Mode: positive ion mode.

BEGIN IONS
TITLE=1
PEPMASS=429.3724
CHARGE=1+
165.089 100 C10H13O2+
205.119 21 C13H17O2+
163.112 19 C11H15O+
177.090 19 C11H13O2+
429.373 19 C29H49O2+ (precursor)
149.095 18 C10H13O+
191.105 15 C12H15O2+
166.092 10
219.138 9 C14H19O2+
137.095 9 C9H13O+
177.123 9
135.078 8 C9H11O+
175.110 8 C12H15O+
201.127 5 C14H17O+
206.126 5
173.097 4
203.138 4
233.153 4
139.075 4
109.100 4
186.102 4
261.188 3
179.104 3
215.141 3
289.212 3
173.134 3
END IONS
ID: Composition C29H49O2+; not identified further. tR 10.5 min.
Chance of each structure: Cc1c(C)c2c(c(C)c1O)C=CC(C)(CCCC(C)CCCC(C)CCCC(C)C)O2 as [M+H]+ (12%) | Tocopherylquinone, CC1=C(C)C(=O)C(CCC(C)(O)CCCC(C)CCCC(C)CCCC(C)C)=C(C)C1=O as [M+H-H2O]+ (9%) | Cc1c(C)c2c(c(C)c1O)CCC(C)(CCCC(C)CCCC(C)CCCC(C)(C)O)O2 as [M+H-H2O]+ (4%) | 13-hydroxy-alpha-tocopherol, Cc1c(C)c2c(c(C)c1O)CCC(C)(CCCC(C)CCCC(C)CCCC(C)CO)O2 as [M+H-H2O]+ (3%) | not listed (72%)

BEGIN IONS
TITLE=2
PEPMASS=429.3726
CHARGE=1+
165.090 100 C10H13O2+
177.090 19 C11H13O2+
191.105 19 C12H15O2+
429.372 18 C29H49O2+ (precursor)
205.121 18 C13H17O2+
163.110 16 C11H15O+
149.095 13 C10H13O+
166.093 10
219.137 10 C14H19O2+
175.111 6 C12H15O+
137.095 5 C9H13O+
233.152 5 C15H21O2+ (C14H28 lost)
201.126 4 C14H17O+
135.079 4
247.168 3
177.125 3
187.110 3
END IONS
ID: Composition C29H49O2+; not identified further. tR 10.6 min.
Chance of each structure: Cc1c(C)c2c(c(C)c1O)C=CC(C)(CCCC(C)CCCC(C)CCCC(C)C)O2 as [M+H]+ (12%) | Tocopherylquinone, CC1=C(C)C(=O)C(CCC(C)(O)CCCC(C)CCCC(C)CCCC(C)C)=C(C)C1=O as [M+H-H2O]+ (9%) | Cc1c(C)c2c(c(C)c1O)CCC(C)(CCCC(C)CCCC(C)CCCC(C)(C)O)O2 as [M+H-H2O]+ (4%) | 13-hydroxy-alpha-tocopherol, Cc1c(C)c2c(c(C)c1O)CCC(C)(CCCC(C)CCCC(C)CCCC(C)CO)O2 as [M+H-H2O]+ (3%) | not listed (72%)

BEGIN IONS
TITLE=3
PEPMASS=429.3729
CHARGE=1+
165.090 100 C10H13O2+
177.090 21 C11H13O2+
191.106 18 C12H15O2+
205.121 18 C13H17O2+
163.111 15 C11H15O+
429.373 14 C29H49O2+ (precursor)
149.095 13 C10H13O+
166.093 10
219.136 9 C14H19O2+
175.110 6 C12H15O+
137.095 6 C9H13O+
135.079 5 C9H11O+
233.152 5 C15H21O2+ (C14H28 lost)
201.125 4 C14H17O+
187.110 3
177.126 3
END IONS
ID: Composition C29H49O2+; not identified further. tR 10.7 min.
Chance of each structure: Cc1c(C)c2c(c(C)c1O)C=CC(C)(CCCC(C)CCCC(C)CCCC(C)C)O2 as [M+H]+ (12%) | Tocopherylquinone, CC1=C(C)C(=O)C(CCC(C)(O)CCCC(C)CCCC(C)CCCC(C)C)=C(C)C1=O as [M+H-H2O]+ (9%) | Cc1c(C)c2c(c(C)c1O)CCC(C)(CCCC(C)CCCC(C)CCCC(C)(C)O)O2 as [M+H-H2O]+ (4%) | 13-hydroxy-alpha-tocopherol, Cc1c(C)c2c(c(C)c1O)CCC(C)(CCCC(C)CCCC(C)CCCC(C)CO)O2 as [M+H-H2O]+ (3%) | not listed (72%)

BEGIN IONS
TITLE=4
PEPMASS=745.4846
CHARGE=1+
148.996 100 C2H7NaO4P+
745.478 78 C41H71NaO8P+ (precursor)
619.470 73
620.473 32
597.487 22 C39H65O4+ (C2H6NaO4P lost)
598.489 15
349.346 11 C24H45O+
621.476 10
743.647 9
105.031 9 C5H6NaO+
467.242 8
743.455 7
167.008 6
END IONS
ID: C41H71NaO8P+; most likely C41H71O8P as [M+Na]+. No structure assigned. Class: Glycerophospholipids. tR 11.2 min.
Chance of each structure for C41H71O8P [M+Na]+: CCC=CCC=CCC=CCCCCCCCC(=O)OC(COC(=O)CCCCCCCC=CCC=CCCCCC)COP(=O)(O)OCC (30%) | not listed (70%)

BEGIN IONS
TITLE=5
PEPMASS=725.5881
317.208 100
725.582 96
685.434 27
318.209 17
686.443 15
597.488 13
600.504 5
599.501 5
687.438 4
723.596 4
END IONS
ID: No annotation. tR 11.7 min.

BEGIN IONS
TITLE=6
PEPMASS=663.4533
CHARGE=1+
495.268 100
551.328 87 C34H48O4P+ (C8H16 lost)
607.391 39 C38H56O4P+ (C4H8 lost)
439.203 34 C26H32O4P+
496.270 34
552.328 30
663.451 23 C42H64O4P+ (precursor)
608.394 17
609.399 9 C38H58O4P+ (C4H6 lost)
440.213 9
383.140 8 C22H24O4P+
497.269 4
553.325 4
END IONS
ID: Neutral formula C42H63O4P ([M+H]+); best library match Tris(2,4-di-tert-butylphenyl)phosphate, SMILES CC(C)(C)c1ccc(OP(=O)(Oc2ccc(C(C)(C)C)cc2C(C)(C)C)Oc2ccc(C(C)(C)C)cc2C(C)(C)C)c(C(C)(C)C)c1. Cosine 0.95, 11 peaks. tR 11.8 min.

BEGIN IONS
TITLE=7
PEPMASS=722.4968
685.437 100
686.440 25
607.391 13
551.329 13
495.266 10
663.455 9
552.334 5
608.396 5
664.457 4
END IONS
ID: Unknown. tR 11.8 min.

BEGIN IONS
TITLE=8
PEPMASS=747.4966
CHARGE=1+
148.996 100 C2H7NaO4P+
747.493 90
621.484 68
622.490 41
599.504 26 C39H67O4+ (C2H6NaO4P lost)
467.251 20
689.568 17
600.505 13
167.006 12 C2H9NaO5P+
87.055 12
551.327 12
690.575 11
745.487 10
607.390 9
601.509 7
619.477 7
623.495 7
663.470 7
495.260 7
263.233 6
133.103 5
597.485 5
161.132 5 C12H17+
83.059 5
81.076 4
439.382 4
639.501 4
END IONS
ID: C41H73NaO8P+; most likely C41H73O8P as [M+Na]+. No structure assigned. tR 11.8 min.
Chance of each structure for C41H73O8P [M+Na]+: CCCCCC=CCC=CCCCCCCCC(=O)OCC(COP(=O)(O)OCC)OC(=O)CCCCCCCC=CCC=CCCCCC (30%) | CCCC=CCC=CCCCCCCCC(=O)OCC(COP(=O)(O)OCC)OC(=O)CCCCCCCCCC=CCC=CCCCCC (7%) | CCCCC=CCC=CCCCCCCCC(=O)OCC(COP(=O)(O)OCC)OC(=O)CCCCCCCC=CCC=CCCCCCC (3%) | not listed (60%)

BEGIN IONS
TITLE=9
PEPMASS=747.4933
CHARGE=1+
148.996 100 C2H7NaO4P+
747.494 99 C41H73NaO8P+ (precursor)
621.490 70
622.490 40
599.502 30
467.251 23
600.508 20
689.576 16
745.477 8
167.005 7
619.468 5
468.254 5
690.571 5
623.490 5
137.133 5
263.234 4
601.515 4
485.266 4
467.414 3
END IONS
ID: C41H73NaO8P+; most likely C41H73O8P as [M+Na]+. No structure assigned. tR 11.8 min.
Chance of each structure for C41H73O8P [M+Na]+: CCCCCC=CCC=CCCCCCCCC(=O)OCC(COP(=O)(O)OCC)OC(=O)CCCCCCCC=CCC=CCCCCC (30%) | CCCC=CCC=CCCCCCCCC(=O)OCC(COP(=O)(O)OCC)OC(=O)CCCCCCCCCC=CCC=CCCCCC (7%) | CCCCC=CCC=CCCCCCCCC(=O)OCC(COP(=O)(O)OCC)OC(=O)CCCCCCCC=CCC=CCCCCCC (3%) | not listed (60%)

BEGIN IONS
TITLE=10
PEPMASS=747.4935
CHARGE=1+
148.996 100 C2H7NaO4P+
747.495 84 C41H73NaO8P+ (precursor)
621.486 76
622.487 32
599.502 28
467.252 15
600.509 13
623.491 9
468.263 7
167.007 6
263.239 5
639.501 5
745.479 5
615.500 4
689.578 4
END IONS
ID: C41H73NaO8P+; most likely C41H73O8P as [M+Na]+. No structure assigned. Class: Glycerophospholipids. tR 12.0 min.
Chance of each structure for C41H73O8P [M+Na]+: CCCCCC=CCC=CCCCCCCCC(=O)OCC(COP(=O)(O)OCC)OC(=O)CCCCCCCC=CCC=CCCCCC (30%) | CCCC=CCC=CCCCCCCCC(=O)OCC(COP(=O)(O)OCC)OC(=O)CCCCCCCCCC=CCC=CCCCCC (7%) | CCCCC=CCC=CCCCCCCCC(=O)OCC(COP(=O)(O)OCC)OC(=O)CCCCCCCC=CCC=CCCCCCC (3%) | not listed (60%)

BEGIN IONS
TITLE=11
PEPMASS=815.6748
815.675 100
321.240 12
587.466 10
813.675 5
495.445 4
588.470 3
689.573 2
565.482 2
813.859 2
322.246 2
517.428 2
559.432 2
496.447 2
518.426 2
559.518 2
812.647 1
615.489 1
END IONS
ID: Not annotated. tR 12.0 min.

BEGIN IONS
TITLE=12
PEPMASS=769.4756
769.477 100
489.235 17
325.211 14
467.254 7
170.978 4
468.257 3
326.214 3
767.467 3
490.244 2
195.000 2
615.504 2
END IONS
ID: Unknown. tR 12.0 min.

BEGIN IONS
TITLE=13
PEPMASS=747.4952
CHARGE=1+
148.996 100 C2H7NaO4P+
747.494 84 C41H73NaO8P+ (precursor)
621.487 64
622.488 31
599.504 28 C39H67O4+ (C2H6NaO4P lost)
467.253 16
600.507 12
167.007 6 C2H9NaO5P+
623.497 6 C39H68NaO4+ (C2H5O4P lost)
263.238 6
468.257 5
639.496 4
123.116 4
744.465 3
END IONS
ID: C41H73NaO8P+; most likely C41H73O8P as [M+Na]+. No structure assigned. tR 12.5 min.
Chance of each structure for C41H73O8P [M+Na]+: CCCCCC=CCC=CCCCCCCCC(=O)OCC(COP(=O)(O)OCC)OC(=O)CCCCCCCC=CCC=CCCCCC (30%) | CCCC=CCC=CCCCCCCCC(=O)OCC(COP(=O)(O)OCC)OC(=O)CCCCCCCCCC=CCC=CCCCCC (7%) | CCCCC=CCC=CCCCCCCCC(=O)OCC(COP(=O)(O)OCC)OC(=O)CCCCCCCC=CCC=CCCCCCC (3%) | not listed (60%)

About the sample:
Source given for the study: food metagenome
Acquired on: maXis
Preparation in this study: Standard ethanol extraction of food; C18 reversed-phase UHPLC, Bruker maXis Impact QTOF, positive polarity LC-MS/MS.
Sample metadata: material: Orange_peel; method: C18 UHPLC, positive mode, maXis Impact; extract: ethanol
Data set: GFOP - Food - plate26 fruit/veg mixed
